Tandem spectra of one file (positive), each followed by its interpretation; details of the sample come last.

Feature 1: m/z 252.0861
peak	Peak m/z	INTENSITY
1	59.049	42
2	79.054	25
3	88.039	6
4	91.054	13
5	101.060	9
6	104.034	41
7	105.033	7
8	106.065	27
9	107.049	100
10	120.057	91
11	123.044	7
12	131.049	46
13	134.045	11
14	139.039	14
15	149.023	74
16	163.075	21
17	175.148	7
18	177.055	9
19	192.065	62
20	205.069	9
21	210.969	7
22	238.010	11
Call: Ion formula C12H14NO5+; adduct and structure open. Retention time: 7.8 min.
Fragment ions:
192.065 C10H10NO3+ (C2H4O2 lost)
177.055 C10H9O3+ (C2H5NO2 lost)
163.075 C10H11O2+ (C2H3NO3 lost)
149.023 C8H5O3+ (C4H9NO2 lost)
139.039 C7H7O3+ (C5H7NO2 lost)
134.045 C4H8NO4+ (C8H6O lost)
131.049 C9H7O+ (C3H7NO4 lost)
123.044 C7H7O2+ (C5H7NO3 lost)
120.057 C8H8O+•
107.049 C7H7O+ (C5H7NO4 lost)
106.065 C7H8N+ (C5H6O5 lost)
105.033 C7H5O+ (C5H9NO4 lost)
104.034 C3H6NO3+ (C9H8O2 lost)
101.060 C5H9O2+ (C7H5NO3 lost)
91.054 C7H7+ (C5H7NO5 lost)
88.039 C3H6NO2+ (C9H8O3 lost)
79.054 C6H7+ (C6H7NO5 lost)
59.049 C3H7O+ (C9H7NO4 lost)

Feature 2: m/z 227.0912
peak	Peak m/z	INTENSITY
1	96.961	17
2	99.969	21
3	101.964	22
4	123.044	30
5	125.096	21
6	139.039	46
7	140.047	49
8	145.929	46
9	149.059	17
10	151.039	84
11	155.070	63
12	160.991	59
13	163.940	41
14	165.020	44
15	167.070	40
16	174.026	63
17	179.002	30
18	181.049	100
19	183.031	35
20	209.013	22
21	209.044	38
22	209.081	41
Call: Likely formula C11H14O5 ([M+H]+, ion C11H15O5+). Likely class: Organooxygen compounds. Retention time: 7.8 min.
Fragment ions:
209.081 C11H13O4+ (H2O lost)
181.049 C9H9O4+ (C2H6O lost)
167.070 C9H11O3+ (C2H4O2 lost)
155.070 C8H11O3+ (C3H4O2 lost)
151.039 C8H7O3+ (C3H8O2 lost)
149.059 C9H9O2+ (C2H6O3 lost)
140.047 C7H8O3+•
139.039 C7H7O3+ (C4H8O2 lost)
125.096 C8H13O+ (C3H2O4 lost)
123.044 C7H7O2+ (C4H8O3 lost)

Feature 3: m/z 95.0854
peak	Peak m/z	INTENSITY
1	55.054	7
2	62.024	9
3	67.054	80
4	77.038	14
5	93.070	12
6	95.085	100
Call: Ion formula C7H11+; adduct and structure open. Retention time: 7.8 min.
Fragment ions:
95.085 C7H11+ (precursor)
67.054 C5H7+ (C2H4 lost)
55.054 C4H7+ (C3H4 lost)

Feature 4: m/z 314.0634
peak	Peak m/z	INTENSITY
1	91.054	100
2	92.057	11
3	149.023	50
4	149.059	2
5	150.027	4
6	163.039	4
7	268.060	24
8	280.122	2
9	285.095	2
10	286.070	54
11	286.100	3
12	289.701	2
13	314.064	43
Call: No annotation. Retention time: 7.8 min.

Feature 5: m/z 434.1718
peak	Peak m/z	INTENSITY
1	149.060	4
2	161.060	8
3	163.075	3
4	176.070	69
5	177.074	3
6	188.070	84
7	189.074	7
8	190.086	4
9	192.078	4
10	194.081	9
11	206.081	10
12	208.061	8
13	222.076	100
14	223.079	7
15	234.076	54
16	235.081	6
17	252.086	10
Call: Unassigned. Retention time: 7.8 min.

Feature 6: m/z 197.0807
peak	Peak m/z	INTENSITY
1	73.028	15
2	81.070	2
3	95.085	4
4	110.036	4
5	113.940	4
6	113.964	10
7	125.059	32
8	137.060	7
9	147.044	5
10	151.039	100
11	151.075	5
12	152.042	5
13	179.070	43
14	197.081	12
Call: Ion formula C10H13O4+; adduct and structure open. Retention time: 7.8 min.
Fragment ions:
197.081 C10H13O4+ (precursor)
179.070 C10H11O3+ (H2O lost)
151.075 C9H11O2+ (CH2O2 lost)
151.039 C8H7O3+ (C2H6O lost)
147.044 C9H7O2+ (CH6O2 lost)
137.060 C8H9O2+ (C2H4O2 lost)
125.059 C7H9O2+ (C3H4O2 lost)
73.028 C3H5O2+ (C7H8O2 lost)

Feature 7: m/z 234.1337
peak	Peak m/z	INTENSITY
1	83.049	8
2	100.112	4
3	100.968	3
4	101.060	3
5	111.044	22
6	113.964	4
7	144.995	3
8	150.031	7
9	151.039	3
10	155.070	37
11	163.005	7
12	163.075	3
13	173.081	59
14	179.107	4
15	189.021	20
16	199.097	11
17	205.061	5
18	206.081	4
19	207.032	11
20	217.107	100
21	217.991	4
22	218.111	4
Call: Ion formula C10H20NO5+; adduct and structure open. Retention time: 7.9 min.
Fragment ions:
217.107 C10H17O5+ (NH3 lost)
199.097 C10H15O4+ (H2O + NH3 lost)
173.081 C8H13O4+ (C2H7NO lost)
155.070 C8H11O3+ (C2H9NO2 lost)
111.044 C6H7O2+ (C4H13NO3 lost)
83.049 C5H7O+ (C5H13NO4 lost)

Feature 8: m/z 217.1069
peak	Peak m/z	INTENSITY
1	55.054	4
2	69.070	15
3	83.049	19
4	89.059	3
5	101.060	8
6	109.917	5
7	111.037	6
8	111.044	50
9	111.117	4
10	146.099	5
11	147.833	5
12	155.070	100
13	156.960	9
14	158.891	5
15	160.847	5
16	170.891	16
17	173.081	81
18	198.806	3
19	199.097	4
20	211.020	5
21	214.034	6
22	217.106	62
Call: Ion formula C10H17O5+; adduct and structure open. Retention time: 7.9 min.
Fragment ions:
217.106 C10H17O5+ (precursor)
199.097 C10H15O4+ (H2O lost)
173.081 C8H13O4+ (C2H4O lost)
155.070 C8H11O3+ (C2H6O2 lost)
111.044 C6H7O2+ (C4H10O3 lost)
101.060 C5H9O2+ (C5H8O3 lost)
83.049 C5H7O+ (C5H10O4 lost)
69.070 C5H9+ (C5H8O5 lost)

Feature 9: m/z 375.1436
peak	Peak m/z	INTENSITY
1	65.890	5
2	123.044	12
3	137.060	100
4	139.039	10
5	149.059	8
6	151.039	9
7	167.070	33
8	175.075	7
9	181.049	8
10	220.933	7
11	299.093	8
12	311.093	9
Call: Likely formula C20H22O7 ([M+H]+, ion C20H23O7+). Retention time: 7.9 min.
Fragment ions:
181.049 C9H9O4+ (C11H14O3 lost)
175.075 C11H11O2+
167.070 C9H11O3+
151.039 C8H7O3+
149.059 C9H9O2+
139.039 C7H7O3+
137.060 C8H9O2+
123.044 C7H7O2+

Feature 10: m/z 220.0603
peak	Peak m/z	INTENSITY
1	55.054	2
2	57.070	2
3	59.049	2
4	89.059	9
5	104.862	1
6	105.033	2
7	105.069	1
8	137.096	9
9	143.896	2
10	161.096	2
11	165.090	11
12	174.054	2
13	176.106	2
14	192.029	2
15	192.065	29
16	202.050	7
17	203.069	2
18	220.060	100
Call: Likely formula C11H9NO4 ([M+H]+, ion C11H10NO4+). Retention time: 7.9 min.
Fragment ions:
220.060 C11H10NO4+ (precursor)
202.050 C11H8NO3+ (H2O lost)
192.065 C10H10NO3+ (CO lost)
192.029 C9H6NO4+ (C2H4 lost)
174.054 C10H8NO2+ (CH2O2 lost)
105.069 C8H9+ (C3HNO4 lost)
105.033 C7H5O+ (C4H5NO3 lost)
Structure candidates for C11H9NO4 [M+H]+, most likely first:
4-hydroxy-8-methoxyquinoline-2-carboxylic acid, COc1cccc2c(O)cc(C(=O)O)nc12: 0.24
COc1cc(C(=O)O)nc2c(O)cccc12: 0.06
6-Methoxykynurenic acid, COc1ccc2[nH]c(C(=O)O)cc(=O)c2c1: 0.06
7-Methoxy-4-oxo-1,4-dihydroquinoline-2-carboxylic acid, COc1ccc2c(=O)cc(C(=O)O)[nH]c2c1: 0.03
not listed: 0.61

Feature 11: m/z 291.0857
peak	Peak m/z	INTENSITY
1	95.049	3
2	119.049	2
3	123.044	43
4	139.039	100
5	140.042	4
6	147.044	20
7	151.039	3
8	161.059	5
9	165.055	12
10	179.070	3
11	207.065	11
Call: [M+H]+, C15H14O6, Oc1cc(O)c2c(c1)OC(c1ccc(O)c(O)c1)C(O)C2, epicatechin [level 2] The spectrum does not separate it from 3`,4,4`,5,7-Pentahydroxyflavan (Oc1cc(O)c2c(c1)OC(c1ccc(O)c(O)c1)CC2O). Class: Phenylpropanoids and polyketides / Flavonoids. Retention time: 7.9 min.
Fragment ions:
207.065 C11H11O4+ (C4H4O2 lost)
179.070 C10H11O3+ (C5H4O3 lost)
165.055 C9H9O3+ (C6H6O3 lost)
161.059 C10H9O2+ (C5H6O4 lost)
151.039 C8H7O3+ (C7H8O3 lost)
147.044 C9H7O2+ (C6H8O4 lost)
139.039 C7H7O3+ (C8H8O3 lost)
123.044 C7H7O2+ (C8H8O4 lost)
119.049 C8H7O+ (C7H8O5 lost)
95.049 C6H7O+ (C9H8O5 lost)

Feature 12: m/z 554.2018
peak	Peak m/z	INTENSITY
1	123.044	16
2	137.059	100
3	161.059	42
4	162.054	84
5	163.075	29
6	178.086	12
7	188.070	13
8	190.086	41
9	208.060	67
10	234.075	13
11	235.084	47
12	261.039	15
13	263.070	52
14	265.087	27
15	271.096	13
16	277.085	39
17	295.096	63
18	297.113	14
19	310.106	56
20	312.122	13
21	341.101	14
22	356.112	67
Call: Likely formula C29H31NO10 ([M+H]+, ion C29H32NO10+). Retention time: 8.0 min.
Fragment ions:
356.112 C19H18NO6+ (C10H14O4 lost)
341.101 C19H17O6+
312.122 C18H18NO4+
310.106 C18H16NO4+
297.113 C18H17O4+
295.096 C18H15O4+
277.085 C18H13O3+
271.096 C16H15O4+
265.087 C17H13O3+
263.070 C17H11O3+
261.039 C13H9O6+
235.084 C12H13NO4+•
208.060 C10H10NO4+
190.086 C11H12NO2+
188.070 C11H10NO2+
178.086 C10H12NO2+
163.075 C10H11O2+
162.054 C9H8NO2+
161.059 C10H9O2+
137.059 C8H9O2+
123.044 C7H7O2+

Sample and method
Listed for the study as a whole: Aspergillaceae sp., Meruliaceae sp.
Mass spectrometer: Q Exactive Plus
Preparation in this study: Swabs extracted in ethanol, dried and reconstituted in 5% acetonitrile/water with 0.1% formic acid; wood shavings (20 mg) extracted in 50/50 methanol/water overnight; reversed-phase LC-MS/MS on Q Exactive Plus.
Extract: 50/50 methanol/water
Material: unwetted wood shavings
Study: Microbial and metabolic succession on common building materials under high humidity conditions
